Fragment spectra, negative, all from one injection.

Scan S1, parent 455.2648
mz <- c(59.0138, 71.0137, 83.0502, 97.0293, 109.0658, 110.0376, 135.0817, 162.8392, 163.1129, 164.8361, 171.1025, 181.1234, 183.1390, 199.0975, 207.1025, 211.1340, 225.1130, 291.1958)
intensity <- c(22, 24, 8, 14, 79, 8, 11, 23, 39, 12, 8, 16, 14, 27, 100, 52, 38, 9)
ion <- c("C2H3O2-", "C3H3O2-", "C5H7O-", "C5H5O2-", "C7H9O-", NA, "C9H11O-", NA, "C11H15O-", NA, "C9H15O3-", "C11H17O2-", "C11H19O2-", "C10H15O4-", "C12H15O3-", "C12H19O3-", "C12H17O4-", NA)
Annotation: Composition C24H39O8-; not identified further. Confidence 0.95. Energy setting: 27.5.

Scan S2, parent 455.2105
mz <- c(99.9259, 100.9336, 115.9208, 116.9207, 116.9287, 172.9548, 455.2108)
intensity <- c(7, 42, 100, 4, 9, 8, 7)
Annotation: Unassigned. Energy setting: 27.5.

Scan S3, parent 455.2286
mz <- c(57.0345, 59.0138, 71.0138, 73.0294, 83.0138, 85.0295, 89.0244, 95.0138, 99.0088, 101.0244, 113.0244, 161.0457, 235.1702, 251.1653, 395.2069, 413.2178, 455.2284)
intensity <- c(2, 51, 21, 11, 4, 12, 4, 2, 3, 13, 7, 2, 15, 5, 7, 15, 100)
ion <- c("C3H5O-", "C2H3O2-", "C3H3O2-", "C3H5O2-", "C4H3O2-", "C4H5O2-", "C3H5O3-", "C5H3O2-", "C4H3O3-", "C4H5O3-", "C5H5O3-", "C6H9O5-", "C15H23O2-", "C15H23O3-", "C21H31O7- (loss of C2H4O2)", "C21H33O8- (loss of C2H2O)", "C23H35O9- precursor")
Annotation: Composition C23H35O9-; not identified further. Confidence 1.00. Energy setting: 27.5.

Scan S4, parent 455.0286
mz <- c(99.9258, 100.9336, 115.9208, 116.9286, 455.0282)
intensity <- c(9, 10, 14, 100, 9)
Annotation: No annotation. Energy setting: 27.5.

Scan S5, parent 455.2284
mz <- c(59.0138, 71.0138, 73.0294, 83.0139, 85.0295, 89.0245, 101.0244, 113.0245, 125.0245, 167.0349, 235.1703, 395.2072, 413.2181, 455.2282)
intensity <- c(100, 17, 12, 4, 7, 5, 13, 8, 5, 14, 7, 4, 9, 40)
ion <- c("C2H3O2-", "C3H3O2-", "C3H5O2-", "C4H3O2-", "C4H5O2-", "C3H5O3-", "C4H5O3-", "C5H5O3-", "C6H5O3-", "C8H7O4-", "C15H23O2-", "C21H31O7- (loss of C2H4O2)", "C21H33O8- (loss of C2H2O)", "C23H35O9- precursor")
Annotation: C23H35O9-; most likely C23H36O9 as [M-H]-. No structure assigned. Confidence 0.98. Energy setting: 27.5.

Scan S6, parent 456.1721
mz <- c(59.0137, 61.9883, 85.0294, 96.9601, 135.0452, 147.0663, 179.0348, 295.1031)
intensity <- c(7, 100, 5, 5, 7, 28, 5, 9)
ion <- c("C2H3O2-", NA, "C4H5O2-", NA, "C8H7O2-", "C6H11O4-", "C9H7O4-", "C11H19O9-")
Annotation: Level 4: C17H30NO13-. Energy setting: 27.5.

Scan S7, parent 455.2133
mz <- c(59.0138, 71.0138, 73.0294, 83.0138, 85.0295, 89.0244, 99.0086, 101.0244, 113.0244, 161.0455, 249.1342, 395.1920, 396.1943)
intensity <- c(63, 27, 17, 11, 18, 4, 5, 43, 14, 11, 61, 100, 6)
ion <- c("C2H3O2-", "C3H3O2-", "C3H5O2-", "C4H3O2-", "C4H5O2-", "C3H5O3-", "C4H3O3-", "C4H5O3-", "C5H5O3-", "C6H9O5-", "C11H21O6-", "C17H31O10- (loss of C2H4O2)", NA)
Annotation: Composition C19H35O12-; not identified further. Likely class: Fatty Acyls. Confidence 0.99. Energy setting: 27.5.

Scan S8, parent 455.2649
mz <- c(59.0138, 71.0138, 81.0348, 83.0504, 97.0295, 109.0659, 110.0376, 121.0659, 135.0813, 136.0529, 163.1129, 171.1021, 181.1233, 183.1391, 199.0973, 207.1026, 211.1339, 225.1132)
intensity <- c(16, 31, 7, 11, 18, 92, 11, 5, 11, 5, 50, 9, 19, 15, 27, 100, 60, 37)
ion <- c("C2H3O2-", "C3H3O2-", "C5H5O-", "C5H7O-", "C5H5O2-", "C7H9O-", "C6H6O2-•", "C8H9O-", "C9H11O-", NA, "C11H15O-", "C9H15O3-", "C11H17O2-", "C11H19O2-", "C10H15O4-", "C12H15O3-", "C12H19O3-", "C12H17O4-")
Annotation: Composition C24H39O8-; not identified further. Confidence 0.95. Energy setting: 27.5.

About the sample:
Source given for the study: Rostellularia procumbens
Instrument: Q Exactive
Study: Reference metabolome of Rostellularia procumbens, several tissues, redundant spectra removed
